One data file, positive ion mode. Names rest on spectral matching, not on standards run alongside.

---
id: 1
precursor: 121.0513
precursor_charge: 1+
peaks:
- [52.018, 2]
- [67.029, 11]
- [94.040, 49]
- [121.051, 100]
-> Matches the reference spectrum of Purine. Formula C5H4N4, ion [M+H]+, structure c1ncc2nc[nH]c2n1. RT 518 s.
Assigned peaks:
  52.018 = C3H2N+ loss of C2H3N3
  67.029 = C3H3N2+ loss of C2H2N2
  94.040 = C4H4N3+ loss of HCN
  121.051 = C5H5N4+ precursor

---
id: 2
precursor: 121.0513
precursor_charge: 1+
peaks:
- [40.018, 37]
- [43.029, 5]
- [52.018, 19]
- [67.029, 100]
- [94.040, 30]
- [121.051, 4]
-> [M+H]+, C5H4N4, c1ncc2nc[nH]c2n1, Purine [level 2] Stereochemistry is not determined. RT 518 s.
Assigned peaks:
  40.018 = C2H2N+ loss of C3H3N3
  52.018 = C3H2N+ loss of C2H3N3
  67.029 = C3H3N2+ loss of C2H2N2
  94.040 = C4H4N3+ loss of HCN
  121.051 = C5H5N4+ precursor

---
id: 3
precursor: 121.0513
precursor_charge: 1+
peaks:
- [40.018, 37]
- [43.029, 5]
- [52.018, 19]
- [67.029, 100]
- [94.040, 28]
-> C5H4N4, seen as [M+H]+. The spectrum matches Purine, c1ncc2nc[nH]c2n1 (MSI level 2). RT 521 s.
Assigned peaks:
  40.018 = C2H2N+ loss of C3H3N3
  52.018 = C3H2N+ loss of C2H3N3
  67.029 = C3H3N2+ loss of C2H2N2
  94.040 = C4H4N3+ loss of HCN

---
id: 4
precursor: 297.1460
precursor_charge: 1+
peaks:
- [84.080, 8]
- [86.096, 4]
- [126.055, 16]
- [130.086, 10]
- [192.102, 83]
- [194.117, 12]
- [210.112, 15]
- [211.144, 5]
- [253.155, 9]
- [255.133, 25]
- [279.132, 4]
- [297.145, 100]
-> Ion C14H21N2O5+, likely [M+H]+ of C14H20N2O5; structure open. Confidence 0.97. RT 522 s.
Assigned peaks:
  84.080 = C5H10N+
  86.096 = C5H12N+
  126.055 = C6H8NO2+
  130.086 = C6H12NO2+
  192.102 = C11H14NO2+
  194.117 = C11H16NO2+
  210.112 = C11H16NO3+ loss of C3H5NO2
  211.144 = C11H19N2O2+ loss of C3H2O3
  253.155 = C13H21N2O3+ loss of CO2
  255.133 = C12H19N2O4+ loss of C2H2O
  297.145 = C14H21N2O5+ precursor
Possible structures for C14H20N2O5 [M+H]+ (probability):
  CC(=O)NC(CCCCn1cc(O)c(=O)cc1C)C(=O)O (in silico) 0.07
  CC(=O)NC(CCCCn1ccc(=O)c(O)c1C)C(=O)O (in silico) 0.05
  CC(=O)NC(CCCCNCC(=O)c1ccco1)C(=O)O (in silico) 0.04
  none of these 0.84

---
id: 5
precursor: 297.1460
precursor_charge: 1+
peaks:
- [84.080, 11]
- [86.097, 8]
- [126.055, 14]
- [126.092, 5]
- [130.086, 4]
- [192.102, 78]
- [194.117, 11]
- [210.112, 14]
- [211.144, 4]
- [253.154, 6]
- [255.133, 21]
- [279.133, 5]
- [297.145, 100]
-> Ion C14H21N2O5+, likely [M+H]+ of C14H20N2O5; structure open. Confidence 0.97. RT 524 s.
Assigned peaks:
  84.080 = C5H10N+
  86.097 = C5H12N+
  126.055 = C6H8NO2+
  126.092 = C7H12NO+
  130.086 = C6H12NO2+
  192.102 = C11H14NO2+
  194.117 = C11H16NO2+
  210.112 = C11H16NO3+ loss of C3H5NO2
  211.144 = C11H19N2O2+ loss of C3H2O3
  253.154 = C13H21N2O3+ loss of CO2
  255.133 = C12H19N2O4+ loss of C2H2O
  279.133 = C14H19N2O4+ loss of H2O
  297.145 = C14H21N2O5+ precursor
Possible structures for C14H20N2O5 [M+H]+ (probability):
  CC(=O)NC(CCCCn1cc(O)c(=O)cc1C)C(=O)O (in silico) 0.07
  CC(=O)NC(CCCCn1ccc(=O)c(O)c1C)C(=O)O (in silico) 0.05
  CC(=O)NC(CCCCNCC(=O)c1ccco1)C(=O)O (in silico) 0.04
  none of these 0.84

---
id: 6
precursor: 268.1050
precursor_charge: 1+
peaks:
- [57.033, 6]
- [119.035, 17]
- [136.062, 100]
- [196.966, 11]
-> Putatively Adenosine (C10H13N5O4, [M+H]+): Nc1ncnc2c1ncn2C1OC(CO)C(O)C1O. RT 538 s.
Assigned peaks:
  57.033 = C3H5O+
  119.035 = C5H3N4+
  136.062 = C5H6N5+ protonated adenine

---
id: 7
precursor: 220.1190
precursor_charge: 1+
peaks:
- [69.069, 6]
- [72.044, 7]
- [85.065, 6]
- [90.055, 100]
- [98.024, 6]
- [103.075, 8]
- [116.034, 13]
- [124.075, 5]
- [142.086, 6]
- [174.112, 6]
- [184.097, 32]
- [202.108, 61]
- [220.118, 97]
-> Neutral formula C9H17NO5 ([M+H]+); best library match pantothenic acid, SMILES CC(C)(CO)C(O)C(=O)NCCC(=O)O. RT 542 s.
Assigned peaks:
  69.069 = C5H9+
  72.044 = C3H6NO+
  85.065 = C5H9O+
  90.055 = C3H8NO2+
  98.024 = C4H4NO2+
  103.075 = C5H11O2+ from *C(O)C(C)(C)CO
  116.034 = C4H6NO3+ from *C(=O)NCCC(=O)O
  124.075 = C7H10NO+ loss of C2H8O4
  142.086 = C7H12NO2+ loss of C2H6O3
  174.112 = C8H16NO3+ loss of CH2O2
  184.097 = C9H14NO3+ loss of 2 H2O
  202.108 = C9H16NO4+ loss of H2O
  220.118 = C9H18NO5+ precursor

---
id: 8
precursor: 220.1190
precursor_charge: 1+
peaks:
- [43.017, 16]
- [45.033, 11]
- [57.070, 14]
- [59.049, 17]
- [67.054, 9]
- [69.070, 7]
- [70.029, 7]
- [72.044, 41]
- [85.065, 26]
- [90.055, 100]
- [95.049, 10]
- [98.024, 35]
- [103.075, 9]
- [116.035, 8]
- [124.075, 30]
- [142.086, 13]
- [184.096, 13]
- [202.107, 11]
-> Neutral formula C9H17NO5 ([M+H]+); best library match pantothenic acid, SMILES CC(C)(CO)C(O)C(=O)NCCC(=O)O. Regioisomers cannot be ruled out by MS2. RT 543 s.
Assigned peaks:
  43.017 = C2H3O+
  45.033 = C2H5O+
  57.070 = C4H9+
  59.049 = C3H7O+
  67.054 = C5H7+
  69.070 = C5H9+
  70.029 = C3H4NO+
  72.044 = C3H6NO+
  85.065 = C5H9O+
  90.055 = C3H8NO2+
  95.049 = C6H7O+
  98.024 = C4H4NO2+
  103.075 = C5H11O2+ from *C(O)C(C)(C)CO
  116.035 = C4H6NO3+ from *C(=O)NCCC(=O)O
  124.075 = C7H10NO+ loss of C2H8O4
  142.086 = C7H12NO2+ loss of C2H6O3
  184.096 = C9H14NO3+ loss of 2 H2O
  202.107 = C9H16NO4+ loss of H2O

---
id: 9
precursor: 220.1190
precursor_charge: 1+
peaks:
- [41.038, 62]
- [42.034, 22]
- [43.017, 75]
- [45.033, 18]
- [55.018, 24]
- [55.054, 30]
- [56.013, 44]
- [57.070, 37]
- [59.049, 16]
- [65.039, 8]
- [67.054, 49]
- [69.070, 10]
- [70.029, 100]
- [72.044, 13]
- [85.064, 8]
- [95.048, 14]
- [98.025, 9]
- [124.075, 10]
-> [M+H]+ of pantothenic acid (C9H17NO5); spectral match. CC(C)(CO)C(O)C(=O)NCCC(=O)O. RT 543 s.
Assigned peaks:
  41.038 = C3H5+
  42.034 = C2H4N+
  43.017 = C2H3O+
  45.033 = C2H5O+
  55.018 = C3H3O+
  55.054 = C4H7+
  56.013 = C2H2NO+
  57.070 = C4H9+
  59.049 = C3H7O+
  65.039 = C5H5+
  67.054 = C5H7+
  70.029 = C3H4NO+
  72.044 = C3H6NO+
  95.048 = C6H7O+
  124.075 = C7H10NO+ loss of C2H8O4

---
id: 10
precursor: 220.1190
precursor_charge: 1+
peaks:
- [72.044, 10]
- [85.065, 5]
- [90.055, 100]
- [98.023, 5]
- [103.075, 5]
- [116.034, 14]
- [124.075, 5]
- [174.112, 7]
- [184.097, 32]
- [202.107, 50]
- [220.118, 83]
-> Level 2: pantothenic acid | C9H17NO5 | [M+H]+ | CC(C)(CO)C(O)C(=O)NCCC(=O)O. RT 545 s.
Assigned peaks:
  72.044 = C3H6NO+
  85.065 = C5H9O+
  90.055 = C3H8NO2+
  98.023 = C4H4NO2+
  103.075 = C5H11O2+ from *C(O)C(C)(C)CO
  116.034 = C4H6NO3+ from *C(=O)NCCC(=O)O
  124.075 = C7H10NO+ loss of C2H8O4
  174.112 = C8H16NO3+ loss of CH2O2
  184.097 = C9H14NO3+ loss of 2 H2O
  202.107 = C9H16NO4+ loss of H2O
  220.118 = C9H18NO5+ precursor

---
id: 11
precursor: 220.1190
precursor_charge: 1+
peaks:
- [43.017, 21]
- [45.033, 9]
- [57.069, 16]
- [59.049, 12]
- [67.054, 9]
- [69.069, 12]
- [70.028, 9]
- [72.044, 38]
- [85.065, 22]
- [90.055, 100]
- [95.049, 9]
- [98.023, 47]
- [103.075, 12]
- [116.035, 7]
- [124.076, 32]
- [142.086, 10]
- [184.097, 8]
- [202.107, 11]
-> [M+H]+, C9H17NO5, CC(C)(CO)C(O)C(=O)NCCC(=O)O, pantothenic acid [level 2]. RT 546 s.
Assigned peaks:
  43.017 = C2H3O+
  45.033 = C2H5O+
  57.069 = C4H9+
  59.049 = C3H7O+
  67.054 = C5H7+
  69.069 = C5H9+
  70.028 = C3H4NO+
  72.044 = C3H6NO+
  85.065 = C5H9O+
  90.055 = C3H8NO2+
  95.049 = C6H7O+
  98.023 = C4H4NO2+
  103.075 = C5H11O2+ from *C(O)C(C)(C)CO
  116.035 = C4H6NO3+ from *C(=O)NCCC(=O)O
  124.076 = C7H10NO+ loss of C2H8O4
  142.086 = C7H12NO2+ loss of C2H6O3
  184.097 = C9H14NO3+ loss of 2 H2O
  202.107 = C9H16NO4+ loss of H2O

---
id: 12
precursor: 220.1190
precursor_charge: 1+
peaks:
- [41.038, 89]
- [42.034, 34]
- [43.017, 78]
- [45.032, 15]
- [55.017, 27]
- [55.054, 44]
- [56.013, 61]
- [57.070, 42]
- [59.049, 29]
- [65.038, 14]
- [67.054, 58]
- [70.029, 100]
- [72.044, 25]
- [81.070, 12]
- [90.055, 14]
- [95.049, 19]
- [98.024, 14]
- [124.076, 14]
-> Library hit: pantothenic acid; C9H17NO5; [M+H]+; CC(C)(CO)C(O)C(=O)NCCC(=O)O. RT 546 s.
Assigned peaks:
  41.038 = C3H5+
  42.034 = C2H4N+
  43.017 = C2H3O+
  45.032 = C2H5O+
  55.017 = C3H3O+
  55.054 = C4H7+
  56.013 = C2H2NO+
  57.070 = C4H9+
  59.049 = C3H7O+
  65.038 = C5H5+
  67.054 = C5H7+
  70.029 = C3H4NO+
  72.044 = C3H6NO+
  95.049 = C6H7O+
  98.024 = C4H4NO2+
  124.076 = C7H10NO+ loss of C2H8O4

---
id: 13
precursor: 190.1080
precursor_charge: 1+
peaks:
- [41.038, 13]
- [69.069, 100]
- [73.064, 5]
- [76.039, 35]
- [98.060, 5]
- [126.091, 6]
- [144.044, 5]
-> Composition C8H16NO4+; not identified further. Confidence 1.00. RT 549 s.
Assigned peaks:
  41.038 = C3H5+
  69.069 = C5H9+
  73.064 = C4H9O+
  76.039 = C2H6NO2+
  98.060 = C5H8NO+ loss of C3H8O3
  126.091 = C7H12NO+ loss of CH2O2 + H2O

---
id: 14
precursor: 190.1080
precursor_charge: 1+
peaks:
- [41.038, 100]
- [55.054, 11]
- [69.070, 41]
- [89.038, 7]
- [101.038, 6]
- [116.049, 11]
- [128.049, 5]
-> Composition C8H16NO4+; not identified further. Confidence 0.99. RT 550 s.
Assigned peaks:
  41.038 = C3H5+
  55.054 = C4H7+
  69.070 = C5H9+
  89.038 = C7H5+
  101.038 = C8H5+ loss of H11NO4

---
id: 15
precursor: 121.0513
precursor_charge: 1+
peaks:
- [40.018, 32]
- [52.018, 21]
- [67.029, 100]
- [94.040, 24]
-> Purine, C5H4N4, [M+H]+, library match (level 2). SMILES c1ncc2nc[nH]c2n1. RT 552 s.
Assigned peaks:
  40.018 = C2H2N+ loss of C3H3N3
  52.018 = C3H2N+ loss of C2H3N3
  67.029 = C3H3N2+ loss of C2H2N2
  94.040 = C4H4N3+ loss of HCN

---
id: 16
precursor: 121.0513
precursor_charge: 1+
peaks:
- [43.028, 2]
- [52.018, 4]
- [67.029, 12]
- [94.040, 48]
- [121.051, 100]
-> Putatively Purine (C5H4N4, [M+H]+): [nH]1cnc2cncnc12 Isomers are not excluded. RT 554 s.
Assigned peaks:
  52.018 = C3H2N+ loss of C2H3N3
  67.029 = C3H3N2+ loss of C2H2N2
  94.040 = C4H4N3+ loss of HCN
  121.051 = C5H5N4+ precursor

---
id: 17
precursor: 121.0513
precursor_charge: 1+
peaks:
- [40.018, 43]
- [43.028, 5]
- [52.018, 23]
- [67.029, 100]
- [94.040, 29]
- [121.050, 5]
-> Neutral formula C5H4N4 ([M+H]+); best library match Purine, SMILES c1ncc2nc[nH]c2n1. RT 555 s.
Assigned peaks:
  40.018 = C2H2N+ loss of C3H3N3
  52.018 = C3H2N+ loss of C2H3N3
  67.029 = C3H3N2+ loss of C2H2N2
  94.040 = C4H4N3+ loss of HCN
  121.050 = C5H5N4+ precursor

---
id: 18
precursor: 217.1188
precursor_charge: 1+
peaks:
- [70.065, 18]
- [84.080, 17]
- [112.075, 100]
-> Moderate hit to 2,5-Bis(acetylamino)pentanoic acid, CC(=O)NCCCC(NC(C)=O)C(=O)O; C9H16N2O4 as [M+H]+. The formula is firmer than the structure. RT 556 s.
Assigned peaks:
  70.065 = C4H8N+
  84.080 = C5H10N+
  112.075 = C6H10NO+

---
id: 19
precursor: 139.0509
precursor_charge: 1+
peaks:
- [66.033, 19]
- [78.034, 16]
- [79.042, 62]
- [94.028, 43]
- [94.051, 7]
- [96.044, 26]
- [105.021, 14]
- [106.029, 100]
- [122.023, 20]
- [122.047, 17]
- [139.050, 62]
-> Formula C6H6N2O2, ion [M+H]+. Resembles Nicotinamide N-oxide (NC(=O)c1ccc[n+]([O-])c1) but not peak for peak; possibly an isomer. RT 569 s.
Assigned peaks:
  66.033 = C4H4N+ loss of C2H3NO2
  78.034 = C5H4N+ loss of CH3NO2
  79.042 = C5H5N+•
  94.028 = C5H4NO+ loss of CH3NO
  96.044 = C5H6NO+ loss of HNCO
  122.023 = C6H4NO2+ loss of NH3
  122.047 = C6H6N2O+•
  139.050 = C6H7N2O2+ precursor

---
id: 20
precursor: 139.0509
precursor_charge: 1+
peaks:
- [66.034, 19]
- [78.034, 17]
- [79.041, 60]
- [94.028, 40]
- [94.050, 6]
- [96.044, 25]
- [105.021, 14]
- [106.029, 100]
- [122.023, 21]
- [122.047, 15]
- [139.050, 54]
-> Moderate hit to Nicotinamide N-oxide, NC(=O)c1ccc[n+]([O-])c1; C6H6N2O2 as [M+H]+. The formula is firmer than the structure. RT 571 s.
Assigned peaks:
  66.034 = C4H4N+ loss of C2H3NO2
  78.034 = C5H4N+ loss of CH3NO2
  79.041 = C5H5N+•
  94.028 = C5H4NO+ loss of CH3NO
  96.044 = C5H6NO+ loss of HNCO
  122.023 = C6H4NO2+ loss of NH3
  122.047 = C6H6N2O+•
  139.050 = C6H7N2O2+ precursor

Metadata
Sample origin: Mus musculus
Acquired on: Agilent 6545 series quadrupole
Time: day 0
Material: feces
Strain: C57BL/6
Treatment: naive, no treatment
Mouse group: C
Project: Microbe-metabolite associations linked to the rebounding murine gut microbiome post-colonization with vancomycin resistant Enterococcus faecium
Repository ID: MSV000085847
